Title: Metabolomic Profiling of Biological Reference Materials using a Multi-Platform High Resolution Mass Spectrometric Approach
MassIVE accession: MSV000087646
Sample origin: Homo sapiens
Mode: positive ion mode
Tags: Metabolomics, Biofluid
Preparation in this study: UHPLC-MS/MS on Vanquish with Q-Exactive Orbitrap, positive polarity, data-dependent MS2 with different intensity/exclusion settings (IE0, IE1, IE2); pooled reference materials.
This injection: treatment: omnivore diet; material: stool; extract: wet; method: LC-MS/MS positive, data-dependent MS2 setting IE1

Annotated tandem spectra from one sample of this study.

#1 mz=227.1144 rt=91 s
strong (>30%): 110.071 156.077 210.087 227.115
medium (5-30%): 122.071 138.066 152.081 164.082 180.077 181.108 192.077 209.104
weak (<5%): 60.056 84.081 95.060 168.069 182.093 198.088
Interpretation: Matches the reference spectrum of Carnosine. Formula C9H14N4O3, ion [M+H]+, structure NCCC(=O)NC(Cc1c[nH]cn1)C(=O)O. (Peptidomimetics).
Peaks: m/z 227.115 precursor; m/z 210.087 C9H12N3O3+ (NH3 lost); m/z 209.104 C9H13N4O2+ (H2O lost); m/z 198.088 C8H12N3O3+ (CH3N lost); m/z 192.077 C9H10N3O2+ (H2O + NH3 lost); m/z 181.108 C8H13N4O+ (CH2O2 lost); m/z 180.077 C8H10N3O2+ (CH5NO lost); m/z 164.082 C8H10N3O+ (CH5NO2 lost); m/z 156.077 C6H10N3O2+ (piece *NC(Cc1c[nH]cn1)C(=O)O); m/z 152.081 C7H10N3O+ (C2H5NO2 lost); m/z 138.066 C6H8N3O+ (C3H7NO2 lost); m/z 122.071 C6H8N3+ (C3H7NO3 lost); m/z 110.071 C5H8N3+ histidine immonium; m/z 95.060 C5H7N2+ (C4H8N2O3 lost)

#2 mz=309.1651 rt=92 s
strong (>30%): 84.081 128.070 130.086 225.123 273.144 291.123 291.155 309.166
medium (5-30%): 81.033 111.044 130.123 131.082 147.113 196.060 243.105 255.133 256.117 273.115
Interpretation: C12H24N2O7, [M+H]+: fructosyl-lysine or an isomer (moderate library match). NC(CCCCNCC(=O)C(O)C(O)C(O)CO)C(=O)O. (Carboxylic acids and derivatives).
Peaks: m/z 309.166 precursor; m/z 291.155 C12H23N2O6+ (H2O lost); m/z 273.144 C12H21N2O5+ (2 H2O lost); m/z 256.117 C12H18NO5+ (2 H2O + NH3 lost); m/z 255.133 C12H19N2O4+ (3 H2O lost); m/z 225.123 C11H17N2O3+ (CH8O4 lost); m/z 147.113 C6H15N2O2+ (C6H10O5 lost); m/z 130.086 C6H12NO2+ (C6H13NO5 lost); m/z 128.070 C6H10NO2+ (C6H15NO5 lost); m/z 111.044 C6H7O2+ (C6H18N2O5 lost); m/z 84.081 C5H10N+; m/z 81.033 C5H5O+

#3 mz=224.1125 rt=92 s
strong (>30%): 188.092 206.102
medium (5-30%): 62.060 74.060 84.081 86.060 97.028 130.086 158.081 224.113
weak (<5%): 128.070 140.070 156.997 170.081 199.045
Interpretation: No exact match. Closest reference: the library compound, CC(CO)NC(C=O)C(O)C(O)C(O)CO ([M+H]+ 238.1285), shifted by -14.0157 (-CH2). So [M+H]+ of C8H17NO6. Reads as one CH2 fewer (demethylated form or lower homolog). The formula is firmer than the structure.
Peaks: m/z 224.113 precursor; m/z 206.102 C8H16NO5+ (H2O lost); m/z 188.092 C8H14NO4+ (2 H2O lost); m/z 170.081 C8H12NO3+ (3 H2O lost); m/z 158.081 C7H12NO3+ (CH6O3 lost); m/z 140.070 C7H10NO2+ (CH8O4 lost); m/z 130.086 C6H12NO2+ (C2H6O4 lost); m/z 128.070 C6H10NO2+ (C2H8O4 lost); m/z 97.028 C5H5O2+ (C3H13NO4 lost); m/z 86.060 C4H8NO+ (C4H10O5 lost); m/z 84.081 C5H10N+ (C3H8O6 lost); m/z 74.060 C3H8NO+ (C5H10O5 lost); m/z 62.060 C2H8NO+ (C6H10O5 lost)

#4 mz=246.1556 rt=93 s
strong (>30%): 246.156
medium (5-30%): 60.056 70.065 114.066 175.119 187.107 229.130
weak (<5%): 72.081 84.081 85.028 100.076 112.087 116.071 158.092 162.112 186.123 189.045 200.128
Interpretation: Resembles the [M+H]+ spectrum of 2-(2-amino-5-carbamimidamidopentanamido)-3-methylpentanoic acid (CCC(C)C(NC(=O)C(N)CCCN=C(N)N)C(=O)O, m/z 288.2030); the precursor differs by -C3H6. Likely C9H19N5O3, observed as [M+H]+. The link is tentative.
Peaks: m/z 246.156 precursor; m/z 229.130 C9H17N4O3+ (NH3 lost); m/z 187.107 C8H15N2O3+ (CH5N3 lost); m/z 186.123 C8H16N3O2+ (CH4N2O lost); m/z 175.119 C6H15N4O2+ (C3H5NO lost); m/z 158.092 C6H12N3O2+ (C3H8N2O lost); m/z 114.066 C4H8N3O+ (C5H12N2O2 lost); m/z 112.087 C5H10N3+ (C4H10N2O3 lost); m/z 84.081 C5H10N+ (C4H10N4O3 lost); m/z 72.081 C4H10N+ (C5H10N4O3 lost); m/z 70.065 C4H8N+ (C5H12N4O3 lost)

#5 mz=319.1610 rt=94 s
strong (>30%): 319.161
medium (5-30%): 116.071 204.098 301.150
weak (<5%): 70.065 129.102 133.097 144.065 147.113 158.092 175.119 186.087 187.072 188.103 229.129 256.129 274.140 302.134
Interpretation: C12H23N4O6+; most likely C12H22N4O6 as [M+H]+. No structure assigned.
Peaks: m/z 319.161 precursor; m/z 302.134 C12H20N3O6+ (NH3 lost); m/z 301.150 C12H21N4O5+ (H2O lost); m/z 274.140 C11H20N3O5+ (CH3NO lost); m/z 256.129 C11H18N3O4+ (CH5NO2 lost); m/z 229.129 C9H17N4O3+ (C3H6O3 lost); m/z 204.098 C7H14N3O4+ (C5H9NO2 lost); m/z 188.103 C7H14N3O3+ (C5H9NO3 lost); m/z 186.087 C7H12N3O3+ (C5H11NO3 lost); m/z 175.119 C6H15N4O2+ (C6H8O4 lost); m/z 158.092 C6H12N3O2+ (C6H11NO4 lost); m/z 144.065 C6H10NO3+ (C6H13N3O3 lost); m/z 133.097 C5H13N2O2+ (C7H10N2O4 lost); m/z 116.071 C5H10NO2+; m/z 70.065 C4H8N+

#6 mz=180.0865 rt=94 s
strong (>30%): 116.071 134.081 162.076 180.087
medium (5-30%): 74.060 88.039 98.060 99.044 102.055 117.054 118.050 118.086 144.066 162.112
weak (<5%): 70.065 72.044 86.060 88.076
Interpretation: C6H14NO5+; most likely C6H13NO5 as [M+H]+. No structure assigned.
Possible structures for C6H13NO5 [M+H]+ (probability): 2-(2,3,4-trihydroxybutylamino)acetic acid, O=C(O)CNCC(O)C(O)CO 0.17; CNC(C(=O)O)C(O)C(O)CO (in silico) 0.04; none of these 0.79
Peaks: m/z 180.087 precursor; m/z 162.076 C6H12NO4+ (H2O lost); m/z 144.066 C6H10NO3+ (2 H2O lost); m/z 134.081 C5H12NO3+ (CH2O2 lost); m/z 118.086 C5H12NO2+ (CH2O3 lost); m/z 118.050 C4H8NO3+ (C2H6O2 lost); m/z 117.054 C5H9O3+ (CH5NO2 lost); m/z 116.071 C5H10NO2+ (CH2O2 + H2O lost); m/z 102.055 C4H8NO2+ (C2H6O3 lost); m/z 99.044 C5H7O2+ (CH7NO3 lost); m/z 98.060 C5H8NO+ (CH6O4 lost); m/z 88.039 C3H6NO2+ (C3H8O3 lost); m/z 86.060 C4H8NO+ (C2H6O4 lost); m/z 74.060 C3H8NO+ (C3H6O4 lost); m/z 72.044 C3H6NO+ (C3H8O4 lost)

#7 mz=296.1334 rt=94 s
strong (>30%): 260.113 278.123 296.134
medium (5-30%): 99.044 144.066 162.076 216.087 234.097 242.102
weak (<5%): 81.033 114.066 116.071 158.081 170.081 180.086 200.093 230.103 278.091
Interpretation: Composition C11H22NO8+; not identified further.
Peaks: m/z 296.134 precursor; m/z 278.123 C11H20NO7+ (H2O lost); m/z 260.113 C11H18NO6+ (2 H2O lost); m/z 242.102 C11H16NO5+ (3 H2O lost); m/z 234.097 C9H16NO6+ (C2H6O2 lost); m/z 216.087 C9H14NO5+ (C2H8O3 lost); m/z 170.081 C8H12NO3+ (C3H10O5 lost); m/z 162.076 C6H12NO4+ (C5H10O4 lost); m/z 144.066 C6H10NO3+ (C5H12O5 lost); m/z 99.044 C5H7O2+ (C6H15NO6 lost)

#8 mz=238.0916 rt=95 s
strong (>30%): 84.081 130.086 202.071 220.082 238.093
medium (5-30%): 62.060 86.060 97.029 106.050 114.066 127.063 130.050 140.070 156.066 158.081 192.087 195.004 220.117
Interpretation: C8H16NO7+; most likely C8H15NO7 as [M+H]+. No structure assigned.
Peaks: m/z 238.093 precursor; m/z 220.082 C8H14NO6+ (H2O lost); m/z 202.071 C8H12NO5+ (2 H2O lost); m/z 192.087 C7H14NO5+ (CH2O2 lost); m/z 158.081 C7H12NO3+ (CH4O4 lost); m/z 156.066 C7H10NO3+ (CH6O4 lost); m/z 140.070 C7H10NO2+ (CH6O5 lost); m/z 130.086 C6H12NO2+ (C2H4O5 lost); m/z 130.050 C5H8NO3+ (C3H8O4 lost); m/z 106.050 C3H8NO3+ (C5H8O4 lost); m/z 97.029 C5H5O2+ (C3H11NO5 lost); m/z 86.060 C4H8NO+ (C4H8O6 lost); m/z 84.081 C5H10N+ (C3H6O7 lost); m/z 62.060 C2H8NO+ (C6H8O6 lost)

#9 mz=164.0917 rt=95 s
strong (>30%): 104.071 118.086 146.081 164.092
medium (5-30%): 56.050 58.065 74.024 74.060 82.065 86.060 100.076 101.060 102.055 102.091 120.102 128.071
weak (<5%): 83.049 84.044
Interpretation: C6H14NO4+; most likely C6H13NO4 as [M+H]+. No structure assigned.
Peaks: m/z 164.092 precursor; m/z 146.081 C6H12NO3+ (H2O lost); m/z 128.071 C6H10NO2+ (2 H2O lost); m/z 120.102 C5H14NO2+ (CO2 lost); m/z 118.086 C5H12NO2+ (CH2O2 lost); m/z 104.071 C4H10NO2+ (C2H4O2 lost); m/z 102.091 C5H12NO+ (CH2O3 lost); m/z 102.055 C4H8NO2+ (C2H6O2 lost); m/z 101.060 C5H9O2+ (CH5NO2 lost); m/z 100.076 C5H10NO+ (CH2O2 + H2O lost); m/z 86.060 C4H8NO+ (C2H6O3 lost); m/z 84.044 C4H6NO+ (C2H8O3 lost); m/z 83.049 C5H7O+ (CH7NO3 lost); m/z 82.065 C5H8N+ (CH6O4 lost); m/z 74.060 C3H8NO+ (C3H6O3 lost); m/z 74.024 C2H4NO2+ (C4H10O2 lost); m/z 58.065 C3H8N+ (C3H6O4 lost); m/z 56.050 C3H6N+ (C3H8O4 lost)

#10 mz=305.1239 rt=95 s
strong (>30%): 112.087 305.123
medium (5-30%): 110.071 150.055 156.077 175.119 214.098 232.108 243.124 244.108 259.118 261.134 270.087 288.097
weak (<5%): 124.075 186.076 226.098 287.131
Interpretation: C14H17N4O4+; most likely C14H16N4O4 as [M+H]+. No structure assigned. Class: Carboxylic acids and derivatives.
Possible structures for C14H16N4O4 [M+H]+ (probability): Histamine-betaxanthin, O=C(O)C1=CC(=CC=NCCc2cnc[nH]2)CC(C(=O)O)N1 0.28; Cc1ncc(CO)c(C2NC(C(=O)O)Cc3[nH]cnc32)c1O 0.07; Cc1ncc(CO)c(C=NC(Cc2cnc[nH]2)C(=O)O)c1O 0.06; none of these 0.59
Peaks: m/z 305.123 precursor; m/z 288.097 C14H14N3O4+ (NH3 lost); m/z 270.087 C14H12N3O3+ (H2O + NH3 lost); m/z 261.134 C13H17N4O2+ (CO2 lost); m/z 259.118 C13H15N4O2+ (CH2O2 lost); m/z 244.108 C13H14N3O2+ (CH3NO2 lost); m/z 243.124 C13H15N4O+ (CH2O3 lost); m/z 232.108 C12H14N3O2+ (C2H3NO2 lost); m/z 226.098 C13H12N3O+ (CH5NO3 lost); m/z 214.098 C12H12N3O+ (C2H5NO3 lost); m/z 186.076 C8H12NO4+ (C6H5N3 lost); m/z 156.077 C6H10N3O2+ (C8H7NO2 lost); m/z 150.055 C8H8NO2+ (C6H9N3O2 lost); m/z 124.075 C7H10NO+ (C7H7N3O3 lost); m/z 112.087 C5H10N3+ (C9H7NO4 lost); m/z 110.071 C5H8N3+ (C9H9NO4 lost)

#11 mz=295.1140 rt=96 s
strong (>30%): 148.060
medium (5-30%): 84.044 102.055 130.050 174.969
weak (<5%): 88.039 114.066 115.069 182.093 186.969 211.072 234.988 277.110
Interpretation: Composition C10H19N2O8+; not identified further. Class: Carboxylic acids and derivatives.
Peaks: m/z 148.060 C5H10NO4+ (C5H9NO4 lost); m/z 130.050 C5H8NO3+ (C5H11NO5 lost); m/z 102.055 C4H8NO2+ (C6H11NO6 lost); m/z 84.044 C4H6NO+

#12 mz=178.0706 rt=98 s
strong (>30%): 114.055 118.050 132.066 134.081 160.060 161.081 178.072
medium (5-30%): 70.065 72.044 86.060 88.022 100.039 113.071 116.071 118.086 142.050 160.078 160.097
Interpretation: C6H12NO5+; most likely C6H11NO5 as [M+H]+. No structure assigned. Class: Carboxylic acids and derivatives.
Possible structures for C6H11NO5 [M+H]+ (probability): 2-(2-hydroxyethylamino)butanedioic acid, O=C(O)CC(NCCO)C(=O)O 0.16; none of these 0.84
Peaks: m/z 178.072 precursor; m/z 160.060 C6H10NO4+ (H2O lost); m/z 142.050 C6H8NO3+ (2 H2O lost); m/z 134.081 C5H12NO3+ (CO2 lost); m/z 132.066 C5H10NO3+ (CH2O2 lost); m/z 118.050 C4H8NO3+ (C2H4O2 lost); m/z 116.071 C5H10NO2+ (CH2O3 lost); m/z 114.055 C5H8NO2+ (CH2O2 + H2O lost); m/z 100.039 C4H6NO2+ (C2H6O3 lost); m/z 86.060 C4H8NO+ (C2H4O4 lost); m/z 72.044 C3H6NO+ (C3H6O4 lost); m/z 70.065 C4H8N+ (C2H4O5 lost)

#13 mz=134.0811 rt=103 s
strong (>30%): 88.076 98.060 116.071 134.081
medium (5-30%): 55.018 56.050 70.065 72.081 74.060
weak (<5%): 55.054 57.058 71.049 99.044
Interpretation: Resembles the [M+H]+ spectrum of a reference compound (CCCNC(C(=O)O)C(C)O, m/z 162.1125); the precursor differs by -C2H4. Formula C5H11NO3, [M+H]+. The formula is firmer than the structure.
Peaks: m/z 134.081 precursor; m/z 116.071 C5H10NO2+ (H2O lost); m/z 98.060 C5H8NO+ (2 H2O lost); m/z 88.076 C4H10NO+ (CH2O2 lost); m/z 74.060 C3H8NO+ (C2H4O2 lost); m/z 72.081 C4H10N+ (CH2O3 lost); m/z 70.065 C4H8N+ (CH2O2 + H2O lost); m/z 56.050 C3H6N+ (C2H6O3 lost)

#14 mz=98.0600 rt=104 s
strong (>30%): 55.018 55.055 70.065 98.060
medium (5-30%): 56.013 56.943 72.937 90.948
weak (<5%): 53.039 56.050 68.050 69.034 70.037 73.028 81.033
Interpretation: Composition C5H8NO+; not identified further. May be an in-source fragment. Co-elutes with 13, which gives this ion as a fragment: possibly formed in the source.
Peaks: m/z 98.060 precursor; m/z 81.033 C5H5O+ (NH3 lost); m/z 70.065 C4H8N+ (CO lost); m/z 56.013 C2H2NO+ (C3H6 lost); m/z 55.055 C4H7+ (HNCO lost); m/z 55.018 C3H3O+ (C2H5N lost); m/z 53.039 C4H5+ (CH3NO lost)

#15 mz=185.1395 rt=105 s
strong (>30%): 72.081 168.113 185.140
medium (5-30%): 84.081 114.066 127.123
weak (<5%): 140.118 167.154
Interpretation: C8H17N4O+; most likely C8H16N4O as [M+H]+. No structure assigned.
Peaks: m/z 185.140 precursor; m/z 168.113 C8H14N3O+ (NH3 lost); m/z 127.123 C7H15N2+ (CH2N2O lost); m/z 114.066 C4H8N3O+ (C4H9N lost); m/z 84.081 C5H10N+ (C3H7N3O lost); m/z 72.081 C4H10N+ (C4H7N3O lost)

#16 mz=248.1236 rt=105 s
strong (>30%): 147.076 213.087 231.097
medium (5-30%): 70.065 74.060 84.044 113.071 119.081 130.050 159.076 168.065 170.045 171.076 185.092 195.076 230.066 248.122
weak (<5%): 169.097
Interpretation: C9H18N3O5+; most likely C9H17N3O5 as [M+H]+. No structure assigned. Class: Carboxylic acids and derivatives.
Peaks: m/z 248.122 precursor; m/z 231.097 C9H15N2O5+ (NH3 lost); m/z 213.087 C9H13N2O4+ (H2O + NH3 lost); m/z 195.076 C9H11N2O3+ (2 H2O + NH3 lost); m/z 185.092 C8H13N2O3+ (CH5NO2 lost); m/z 171.076 C7H11N2O3+ (C2H7NO2 lost); m/z 170.045 C7H8NO4+ (C2H10N2O lost); m/z 169.097 C8H13N2O2+ (CH5NO3 lost); m/z 168.065 C8H10NO3+ (CH8N2O2 lost); m/z 159.076 C6H11N2O3+ (C3H7NO2 lost); m/z 147.076 C5H11N2O3+ (C4H7NO2 lost); m/z 130.050 C5H8NO3+ (C4H10N2O2 lost); m/z 119.081 C4H11N2O2+ (C5H7NO3 lost); m/z 113.071 C5H9N2O+ (C4H9NO4 lost); m/z 84.044 C4H6NO+ (C5H12N2O4 lost); m/z 74.060 C3H8NO+ (C6H10N2O4 lost); m/z 70.065 C4H8N+ (C5H10N2O5 lost)

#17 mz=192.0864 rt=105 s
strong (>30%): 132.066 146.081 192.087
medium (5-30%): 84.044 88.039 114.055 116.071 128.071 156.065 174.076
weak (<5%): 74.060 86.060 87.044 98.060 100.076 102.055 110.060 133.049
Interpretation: C7H14NO5+; most likely C7H13NO5 as [M+H]+. No structure assigned. Class: Carboxylic acids and derivatives.
Possible structures for C7H13NO5 [M+H]+ (probability): 2-(3-hydroxypropylamino)butanedioic acid, O=C(O)CC(NCCCO)C(=O)O 0.19; CC(CO)NC(CC(=O)O)C(=O)O 0.08; none of these 0.73
Peaks: m/z 192.087 precursor; m/z 174.076 C7H12NO4+ (H2O lost); m/z 156.065 C7H10NO3+ (2 H2O lost); m/z 146.081 C6H12NO3+ (CH2O2 lost); m/z 132.066 C5H10NO3+ (C2H4O2 lost); m/z 128.071 C6H10NO2+ (CH2O2 + H2O lost); m/z 116.071 C5H10NO2+ (C2H4O3 lost); m/z 114.055 C5H8NO2+ (C2H6O3 lost); m/z 110.060 C6H8NO+ (CH6O4 lost); m/z 88.039 C3H6NO2+ (C4H8O3 lost); m/z 86.060 C4H8NO+ (C3H6O4 lost); m/z 84.044 C4H6NO+ (C3H8O4 lost)

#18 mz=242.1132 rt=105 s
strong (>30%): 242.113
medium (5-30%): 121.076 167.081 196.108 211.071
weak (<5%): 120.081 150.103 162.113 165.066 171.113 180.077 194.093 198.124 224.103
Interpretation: C10H16N3O4+; most likely C10H15N3O4 as [M+H]+. No structure assigned. Class: Carboxylic acids and derivatives.
Peaks: m/z 242.113 precursor; m/z 224.103 C10H14N3O3+ (H2O lost); m/z 211.071 C9H11N2O4+ (CH5N lost); m/z 196.108 C9H14N3O2+ (CH2O2 lost); m/z 194.093 C9H12N3O2+ (CH4O2 lost); m/z 180.077 C8H10N3O2+ (C2H6O2 lost); m/z 171.113 C8H15N2O2+ (C2HNO2 lost); m/z 167.081 C8H11N2O2+ (C2H5NO2 lost); m/z 165.066 C8H9N2O2+ (C2H7NO2 lost); m/z 150.103 C8H12N3+ (C2H4O4 lost); m/z 121.076 C7H9N2+ (C3H7NO4 lost)

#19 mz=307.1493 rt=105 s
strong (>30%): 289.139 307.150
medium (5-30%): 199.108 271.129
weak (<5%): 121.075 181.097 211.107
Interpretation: Best ion formula, uncertain: C12H23N2O7+.
Peaks: m/z 307.150 precursor; m/z 289.139 C12H21N2O6+ (H2O lost); m/z 271.129 C12H19N2O5+ (2 H2O lost); m/z 199.108 C9H15N2O3+ (C3H8O4 lost); m/z 181.097 C9H13N2O2+ (C3H10O5 lost)

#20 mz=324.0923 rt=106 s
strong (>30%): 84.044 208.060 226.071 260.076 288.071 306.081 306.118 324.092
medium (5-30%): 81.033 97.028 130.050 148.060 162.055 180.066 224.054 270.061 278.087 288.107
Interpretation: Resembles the [M+H]+ spectrum of a known compound (O=CC(NC(CCC(=O)O)C(=O)O)C(O)C(O)C(O)CO, m/z 310.1133); the precursor differs by +O -H2. Formula C11H17NO10, [M+H]+. The scaffold is a hypothesis.
Peaks: m/z 324.092 precursor; m/z 306.081 C11H16NO9+ (H2O lost); m/z 288.071 C11H14NO8+ (2 H2O lost); m/z 278.087 C10H16NO8+ (CH2O2 lost); m/z 270.061 C11H12NO7+ (3 H2O lost); m/z 260.076 C10H14NO7+ (CH2O2 + H2O lost); m/z 226.071 C10H12NO5+ (CH6O5 lost); m/z 224.054 C10H10NO5+ (CH8O5 lost); m/z 208.060 C10H10NO4+ (CH8O6 lost); m/z 180.066 C9H10NO3+ (C2H8O7 lost); m/z 148.060 C5H10NO4+ (C6H8O6 lost); m/z 130.050 C5H8NO3+ (C6H10O7 lost); m/z 97.028 C5H5O2+; m/z 84.044 C4H6NO+

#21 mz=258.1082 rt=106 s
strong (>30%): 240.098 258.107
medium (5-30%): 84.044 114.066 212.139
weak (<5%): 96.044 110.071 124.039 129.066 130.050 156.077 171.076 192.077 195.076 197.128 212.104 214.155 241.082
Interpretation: Composition C10H16N3O5+; not identified further.
Peaks: m/z 258.107 precursor; m/z 241.082 C10H13N2O5+ (NH3 lost); m/z 240.098 C10H14N3O4+ (H2O lost); m/z 212.104 C9H14N3O3+ (CH2O2 lost); m/z 156.077 C6H10N3O2+ (C4H6O3 lost); m/z 130.050 C5H8NO3+ (C5H8N2O2 lost); m/z 114.066 C4H8N3O+ (C6H8O4 lost); m/z 110.071 C5H8N3+ (C5H8O5 lost); m/z 96.044 C5H6NO+ (C5H10N2O4 lost); m/z 84.044 C4H6NO+ (C6H10N2O4 lost)

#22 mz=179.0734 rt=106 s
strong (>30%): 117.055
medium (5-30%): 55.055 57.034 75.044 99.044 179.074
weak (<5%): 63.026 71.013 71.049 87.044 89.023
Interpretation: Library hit: C[S+](C)CCC(O)CC(=O)[O-]; C7H14O3S; [M+H]+. Belongs to Organic acids and derivatives > Hydroxy acids and derivatives.
Peaks: m/z 179.074 precursor; m/z 117.055 C5H9O3+ (C2H6S lost); m/z 99.044 C5H7O2+ (C2H8OS lost); m/z 89.023 C3H5O3+ (C4H10S lost); m/z 87.044 C4H7O2+ (C3H8OS lost); m/z 75.044 C3H7O2+ (C4H8OS lost); m/z 71.049 C4H7O+ (C3H8O2S lost); m/z 71.013 C3H3O2+ (C4H12OS lost); m/z 63.026 C2H7S+ (C5H8O3 lost); m/z 57.034 C3H5O+ (C4H10O2S lost); m/z 55.055 C4H7+ (C3H8O3S lost)

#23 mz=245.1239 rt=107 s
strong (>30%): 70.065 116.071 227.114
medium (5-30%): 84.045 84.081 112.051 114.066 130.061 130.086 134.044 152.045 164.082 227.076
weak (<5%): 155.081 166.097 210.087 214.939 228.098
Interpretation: C9H17N4O4+; most likely C9H16N4O4 as [M+H]+. No structure assigned. Class: Carboxylic acids and derivatives.
Possible structures for C9H16N4O4 [M+H]+ (probability): NC(CCCNc1nc(O)c(CO)[nH]1)C(=O)O (in silico) 0.07; CC1(O)NC(=NC(CCCN)C(=O)O)NC1=O 0.05; none of these 0.88
Peaks: m/z 227.114 C9H15N4O3+ (H2O lost); m/z 210.087 C9H12N3O3+ (H2O + NH3 lost); m/z 164.082 C8H10N3O+ (CH7NO3 lost); m/z 155.081 C7H11N2O2+ (C2H6N2O2 lost); m/z 152.045 C6H6N3O2+ (C3H11NO2 lost); m/z 134.044 C4H8NO4+ (C5H9N3 lost); m/z 130.086 C6H12NO2+ (C3H5N3O2 lost); m/z 130.061 C4H8N3O2+ (C5H9NO2 lost); m/z 116.071 C5H10NO2+ (C4H7N3O2 lost); m/z 114.066 C4H8N3O+ (C5H9NO3 lost); m/z 112.051 C4H6N3O+ (C5H11NO3 lost); m/z 84.081 C5H10N+ (C4H7N3O4 lost); m/z 84.045 C4H6NO+ (C5H11N3O3 lost); m/z 70.065 C4H8N+ (C5H9N3O4 lost)

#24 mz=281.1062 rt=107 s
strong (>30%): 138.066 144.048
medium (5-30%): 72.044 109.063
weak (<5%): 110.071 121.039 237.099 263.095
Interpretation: C12H17N4O2S+ fits the precursor and fragments; [M+H]+ of C12H16N4O2S. Structure not assigned.
Peaks: m/z 144.048 C6H10NOS+ (C6H7N3O lost); m/z 138.066 C6H8N3O+ (C6H9NOS lost); m/z 109.063 C5H7N3+•; m/z 72.044 C3H6NO+

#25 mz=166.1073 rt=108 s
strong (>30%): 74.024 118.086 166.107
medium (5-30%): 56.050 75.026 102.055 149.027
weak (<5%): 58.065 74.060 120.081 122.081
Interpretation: Composition C6H16NO4+; not identified further.
Peaks: m/z 166.107 precursor; m/z 122.081 C4H12NO3+ (C2H4O lost); m/z 118.086 C5H12NO2+ (CH4O2 lost); m/z 102.055 C4H8NO2+ (C2H8O2 lost); m/z 74.060 C3H8NO+ (C3H8O3 lost); m/z 74.024 C2H4NO2+ (C4H12O2 lost); m/z 58.065 C3H8N+ (C3H8O4 lost); m/z 56.050 C3H6N+ (C3H10O4 lost)

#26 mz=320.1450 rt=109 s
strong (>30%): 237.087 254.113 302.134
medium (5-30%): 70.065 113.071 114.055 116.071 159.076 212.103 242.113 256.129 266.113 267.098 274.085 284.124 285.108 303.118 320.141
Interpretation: Composition C12H22N3O7+; not identified further.
Peaks: m/z 303.118 C12H19N2O7+ (NH3 lost); m/z 302.134 C12H20N3O6+ (H2O lost); m/z 285.108 C12H17N2O6+ (H2O + NH3 lost); m/z 284.124 C12H18N3O5+ (2 H2O lost); m/z 267.098 C12H15N2O5+ (2 H2O + NH3 lost); m/z 266.113 C12H16N3O4+ (3 H2O lost); m/z 256.129 C11H18N3O4+ (CH2O2 + H2O lost); m/z 254.113 C11H16N3O4+ (CH6O3 lost); m/z 242.113 C10H16N3O4+ (C2H6O3 lost); m/z 237.087 C11H13N2O4+ (CH9NO3 lost); m/z 212.103 C9H14N3O3+ (C3H8O4 lost); m/z 159.076 C6H11N2O3+ (C6H11NO4 lost); m/z 116.071 C5H10NO2+; m/z 114.055 C5H8NO2+; m/z 113.071 C5H9N2O+; m/z 70.065 C4H8N+

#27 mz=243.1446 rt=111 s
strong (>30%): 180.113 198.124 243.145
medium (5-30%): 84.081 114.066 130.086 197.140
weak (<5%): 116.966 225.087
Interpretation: C10H19N4O3+; most likely C10H18N4O3 as [M+H]+. No structure assigned. Class: Carboxylic acids and derivatives.
Possible structures for C10H18N4O3 [M+H]+ (probability): CC1NC(=NCCCCC(N)C(=O)O)NC1=O (in silico) 0.11; CC1N=C(N)N(CCCCC(N)C(=O)O)C1=O (in silico) 0.03; none of these 0.86
Peaks: m/z 243.145 precursor; m/z 198.124 C9H16N3O2+ (CH3NO lost); m/z 197.140 C9H17N4O+ (CH2O2 lost); m/z 180.113 C9H14N3O+ (CH5NO2 lost); m/z 130.086 C6H12NO2+ (C4H7N3O lost); m/z 114.066 C4H8N3O+ (C6H11NO2 lost); m/z 84.081 C5H10N+ (C5H9N3O3 lost)

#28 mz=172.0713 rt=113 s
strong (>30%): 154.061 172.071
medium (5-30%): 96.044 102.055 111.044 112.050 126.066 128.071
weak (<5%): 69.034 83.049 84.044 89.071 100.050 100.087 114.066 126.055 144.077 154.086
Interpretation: C6H10N3O3+; most likely C6H9N3O3 as [M+H]+. No structure assigned.
Peaks: m/z 172.071 precursor; m/z 154.061 C6H8N3O2+ (H2O lost); m/z 144.077 C5H10N3O2+ (CO lost); m/z 126.066 C5H8N3O+ (CH2O2 lost); m/z 114.066 C4H8N3O+ (C2H2O2 lost); m/z 112.050 C4H6N3O+ (C2H4O2 lost); m/z 102.055 C4H8NO2+ (C2H2N2O lost); m/z 100.050 C3H6N3O+ (C3H4O2 lost); m/z 96.044 C5H6NO+ (CH4N2O2 lost); m/z 84.044 C4H6NO+ (C2H4N2O2 lost); m/z 69.034 C4H5O+ (C2H5N3O2 lost)

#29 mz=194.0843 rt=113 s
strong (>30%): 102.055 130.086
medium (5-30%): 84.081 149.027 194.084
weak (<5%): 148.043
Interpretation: C7H16NO3S+; most likely C7H15NO3S as [M+H]+. No structure assigned. Class: Carboxylic acids and derivatives.
Possible structures for C7H15NO3S [M+H]+ (probability): CCNC(CCS(C)=O)C(=O)O (in silico) 0.19; none of these 0.81
Peaks: m/z 194.084 precursor; m/z 149.027 C5H9O3S+ (C2H7N lost); m/z 130.086 C6H12NO2+ (CH4OS lost); m/z 102.055 C4H8NO2+ (C3H8OS lost); m/z 84.081 C5H10N+ (C2H6O3S lost)
